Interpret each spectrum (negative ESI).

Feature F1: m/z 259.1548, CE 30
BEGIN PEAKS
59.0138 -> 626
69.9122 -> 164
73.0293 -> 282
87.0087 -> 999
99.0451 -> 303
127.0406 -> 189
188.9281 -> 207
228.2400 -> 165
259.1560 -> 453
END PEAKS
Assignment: Composition C13H23O5-; not identified further. Estimated probability 0.99. RT 60 s.

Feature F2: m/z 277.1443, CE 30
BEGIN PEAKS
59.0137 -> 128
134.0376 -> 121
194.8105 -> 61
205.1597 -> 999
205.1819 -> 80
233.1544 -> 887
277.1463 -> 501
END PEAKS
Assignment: Unassigned. RT 61 s.

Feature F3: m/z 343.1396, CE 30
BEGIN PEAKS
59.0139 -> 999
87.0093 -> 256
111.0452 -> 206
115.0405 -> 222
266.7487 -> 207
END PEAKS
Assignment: Composition C16H23O8-; not identified further. Estimated probability 0.96. RT 60 s.

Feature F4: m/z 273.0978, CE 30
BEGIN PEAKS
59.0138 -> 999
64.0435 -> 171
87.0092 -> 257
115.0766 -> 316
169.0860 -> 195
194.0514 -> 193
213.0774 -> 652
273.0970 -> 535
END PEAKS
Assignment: Assigned ions: 213.0774 C10H13O5-, 115.0766 C6H11O2-, 87.0092 C3H3O3-, 59.0138 C2H3O2-. Composition C12H17O7-; not identified further. Estimated probability 0.99. RT 61 s.

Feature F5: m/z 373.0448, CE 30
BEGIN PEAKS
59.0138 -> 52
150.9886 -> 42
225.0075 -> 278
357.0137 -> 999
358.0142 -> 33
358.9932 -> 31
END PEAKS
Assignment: Unassigned. RT 65 s.

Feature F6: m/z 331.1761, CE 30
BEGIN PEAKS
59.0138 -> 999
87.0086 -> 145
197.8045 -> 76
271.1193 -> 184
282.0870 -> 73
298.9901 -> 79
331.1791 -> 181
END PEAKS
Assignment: Composition C16H27O7-; not identified further. Estimated probability 0.98. RT 66 s.

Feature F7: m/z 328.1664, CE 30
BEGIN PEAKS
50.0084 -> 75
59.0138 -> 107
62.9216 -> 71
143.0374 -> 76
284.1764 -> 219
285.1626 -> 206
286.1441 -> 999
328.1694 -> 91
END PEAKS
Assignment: Fragments: 286.1441 C17H20NO3-, 284.1764 C17H22N3O-. Formula only (level 4): ion C18H22N3O3-; adduct uncertain. RT 65 s.

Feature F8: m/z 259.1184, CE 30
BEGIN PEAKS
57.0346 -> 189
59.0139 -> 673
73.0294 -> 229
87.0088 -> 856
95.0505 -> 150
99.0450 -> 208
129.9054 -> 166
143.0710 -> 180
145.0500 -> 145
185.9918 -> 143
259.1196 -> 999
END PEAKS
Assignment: Composition C12H19O6-; not identified further. Estimated probability 1.00. RT 61 s.

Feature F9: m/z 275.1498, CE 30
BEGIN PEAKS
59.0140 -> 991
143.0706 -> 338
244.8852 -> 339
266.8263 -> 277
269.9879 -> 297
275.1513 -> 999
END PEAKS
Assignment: Composition C13H23O6-; not identified further. Estimated probability 0.91. RT 60 s.

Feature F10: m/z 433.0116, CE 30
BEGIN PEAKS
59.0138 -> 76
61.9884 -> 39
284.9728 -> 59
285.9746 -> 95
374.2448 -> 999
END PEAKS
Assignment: No annotation. RT 64 s.

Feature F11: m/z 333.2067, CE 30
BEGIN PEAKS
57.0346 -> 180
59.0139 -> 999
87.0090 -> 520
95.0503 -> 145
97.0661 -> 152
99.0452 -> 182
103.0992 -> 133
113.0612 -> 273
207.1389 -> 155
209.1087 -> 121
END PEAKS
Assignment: Assigned ions: 113.0612 C6H9O2-, 99.0452 C5H7O2-, 87.0090 C3H3O3-, 59.0139 C2H3O2-. Composition C20H29O4-; not identified further. Estimated probability 0.99. RT 66 s.

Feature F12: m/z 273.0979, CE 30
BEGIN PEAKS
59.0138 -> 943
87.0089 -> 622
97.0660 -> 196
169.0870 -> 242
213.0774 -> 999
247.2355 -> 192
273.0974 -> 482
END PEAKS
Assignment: Composition C12H17O7-; not identified further. Estimated probability 0.99. RT 67 s.

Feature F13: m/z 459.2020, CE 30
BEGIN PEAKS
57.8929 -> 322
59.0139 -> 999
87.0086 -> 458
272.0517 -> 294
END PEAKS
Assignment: Composition C25H31O8-; not identified further. Estimated probability 0.95. RT 59 s.

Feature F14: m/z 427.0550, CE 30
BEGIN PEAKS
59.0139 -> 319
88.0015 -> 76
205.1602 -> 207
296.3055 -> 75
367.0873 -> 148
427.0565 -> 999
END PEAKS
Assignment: No annotation. RT 66 s.

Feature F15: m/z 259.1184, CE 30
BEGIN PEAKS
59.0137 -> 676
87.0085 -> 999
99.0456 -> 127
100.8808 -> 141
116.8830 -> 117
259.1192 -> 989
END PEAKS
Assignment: Peaks explained: 99.0456 C5H7O2-, 87.0085 C3H3O3-, 59.0137 C2H3O2-. Composition C12H19O6-; not identified further. Estimated probability 0.98. RT 67 s.

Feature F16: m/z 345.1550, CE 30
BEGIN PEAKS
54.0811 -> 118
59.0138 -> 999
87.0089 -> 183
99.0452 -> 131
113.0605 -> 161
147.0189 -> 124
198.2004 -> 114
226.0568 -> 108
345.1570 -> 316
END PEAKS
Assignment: Main product ions: 113.0605 C6H9O2-, 87.0089 C3H3O3-, 59.0138 C2H3O2-. Composition C16H25O8-; not identified further. Estimated probability 0.97. RT 61 s.

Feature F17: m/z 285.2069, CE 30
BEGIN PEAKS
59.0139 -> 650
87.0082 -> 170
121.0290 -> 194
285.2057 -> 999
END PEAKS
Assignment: Composition C16H29O4-; not identified further. Estimated probability 1.00. RT 60 s.

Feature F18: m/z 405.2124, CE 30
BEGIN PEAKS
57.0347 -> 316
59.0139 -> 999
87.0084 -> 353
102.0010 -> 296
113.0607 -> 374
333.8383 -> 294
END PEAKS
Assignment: Composition C19H33O9-; not identified further. Estimated probability 0.93. RT 65 s.

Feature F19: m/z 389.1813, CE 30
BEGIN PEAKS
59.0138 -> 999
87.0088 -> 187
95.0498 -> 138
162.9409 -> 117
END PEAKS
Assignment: Composition C18H29O9-; not identified further. Estimated probability 0.95. RT 64 s.

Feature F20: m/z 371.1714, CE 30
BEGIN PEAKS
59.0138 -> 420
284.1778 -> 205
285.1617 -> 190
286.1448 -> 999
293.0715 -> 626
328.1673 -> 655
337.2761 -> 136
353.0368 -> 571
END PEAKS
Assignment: Unknown. RT 68 s.

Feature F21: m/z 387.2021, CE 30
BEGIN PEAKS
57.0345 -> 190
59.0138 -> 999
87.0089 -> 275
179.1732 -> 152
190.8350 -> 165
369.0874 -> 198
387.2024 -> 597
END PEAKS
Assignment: Composition C19H31O8-; not identified further. Estimated probability 0.99. RT 67 s.

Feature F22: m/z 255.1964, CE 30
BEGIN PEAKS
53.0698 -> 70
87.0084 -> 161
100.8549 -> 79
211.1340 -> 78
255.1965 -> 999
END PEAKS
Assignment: Composition C15H27O3-; not identified further. Estimated probability 0.91. RT 59 s.

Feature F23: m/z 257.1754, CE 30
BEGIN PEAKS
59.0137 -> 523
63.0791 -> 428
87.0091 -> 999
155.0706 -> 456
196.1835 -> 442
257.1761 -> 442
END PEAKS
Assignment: Composition C14H25O4-; not identified further. Estimated probability 0.98. RT 62 s.

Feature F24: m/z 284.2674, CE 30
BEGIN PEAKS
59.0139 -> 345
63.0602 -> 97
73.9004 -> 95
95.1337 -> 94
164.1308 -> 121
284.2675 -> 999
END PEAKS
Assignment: Not annotated. RT 60 s.

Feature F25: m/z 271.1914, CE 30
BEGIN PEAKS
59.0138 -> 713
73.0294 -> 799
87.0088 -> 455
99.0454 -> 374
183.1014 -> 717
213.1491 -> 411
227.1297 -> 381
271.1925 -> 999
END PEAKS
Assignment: Main product ions: 87.0088 C3H3O3-, 73.0294 C3H5O2-, 59.0138 C2H3O2-. Composition C15H27O4-; not identified further. Estimated probability 1.00. RT 64 s.

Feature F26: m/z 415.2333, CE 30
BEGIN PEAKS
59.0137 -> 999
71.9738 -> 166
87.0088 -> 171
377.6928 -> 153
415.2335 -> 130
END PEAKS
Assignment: Composition C21H35O8-; not identified further. Estimated probability 0.92. RT 63 s.

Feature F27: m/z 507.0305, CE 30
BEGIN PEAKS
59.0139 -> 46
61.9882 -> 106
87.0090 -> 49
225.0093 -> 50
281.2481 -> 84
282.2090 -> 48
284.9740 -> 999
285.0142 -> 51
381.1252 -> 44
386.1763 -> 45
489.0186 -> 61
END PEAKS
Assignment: Formula only (level 4): ion C16H8FN8O11-; adduct uncertain. RT 64 s.

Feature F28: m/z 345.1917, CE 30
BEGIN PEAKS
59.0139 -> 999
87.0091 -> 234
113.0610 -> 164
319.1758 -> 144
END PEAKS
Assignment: Composition C17H29O7-; not identified further. Estimated probability 0.97. RT 64 s.

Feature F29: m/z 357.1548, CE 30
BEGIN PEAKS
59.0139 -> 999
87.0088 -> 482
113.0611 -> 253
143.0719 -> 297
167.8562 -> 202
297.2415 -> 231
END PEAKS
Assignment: Composition C17H25O8-; not identified further. Estimated probability 0.96. RT 60 s.

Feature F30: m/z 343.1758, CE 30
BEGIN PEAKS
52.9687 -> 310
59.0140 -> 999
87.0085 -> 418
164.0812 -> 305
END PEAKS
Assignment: Main product ions: 87.0085 C3H3O3-, 59.0140 C2H3O2-. Composition C17H27O7-; not identified further. Estimated probability 0.96. RT 62 s.

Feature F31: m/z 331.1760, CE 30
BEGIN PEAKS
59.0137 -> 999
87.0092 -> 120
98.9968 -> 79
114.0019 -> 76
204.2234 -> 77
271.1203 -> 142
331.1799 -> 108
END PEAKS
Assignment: Peaks explained: 87.0092 C3H3O3-, 59.0137 C2H3O2-. Composition C16H27O7-; not identified further. Estimated probability 0.98. RT 60 s.

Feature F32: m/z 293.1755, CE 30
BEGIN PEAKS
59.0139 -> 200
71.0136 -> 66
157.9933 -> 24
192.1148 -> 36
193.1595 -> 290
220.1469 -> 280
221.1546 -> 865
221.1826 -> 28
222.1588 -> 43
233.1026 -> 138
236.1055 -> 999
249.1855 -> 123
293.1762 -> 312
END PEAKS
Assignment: No confident match or formula. RT 61 s.

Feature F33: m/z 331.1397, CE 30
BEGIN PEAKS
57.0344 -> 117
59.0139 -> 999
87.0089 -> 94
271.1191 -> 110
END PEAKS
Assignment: Fragments: 59.0139 C2H3O2-, 57.0344 C3H5O-. Composition C15H23O8-; not identified further. Estimated probability 0.99. RT 63 s.

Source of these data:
Source: Caenorhabditis elegans
Acquired on: Thermo Orbitrap ID-X Tribrid
Sample metadata: method: negative mode lipidomics, C18; time: day 1 adult; genotype: osm-8(dr170) ptr-23(dr180) double mutant; material: whole worms (day 1 adults); medium: NGM plates with OP50, 51 mM NaCl; chromatography: Reversed phase; Thermo Accucore Vanquish C18+ UHPLC (100 x 2.1mm, 1.5um)
Project: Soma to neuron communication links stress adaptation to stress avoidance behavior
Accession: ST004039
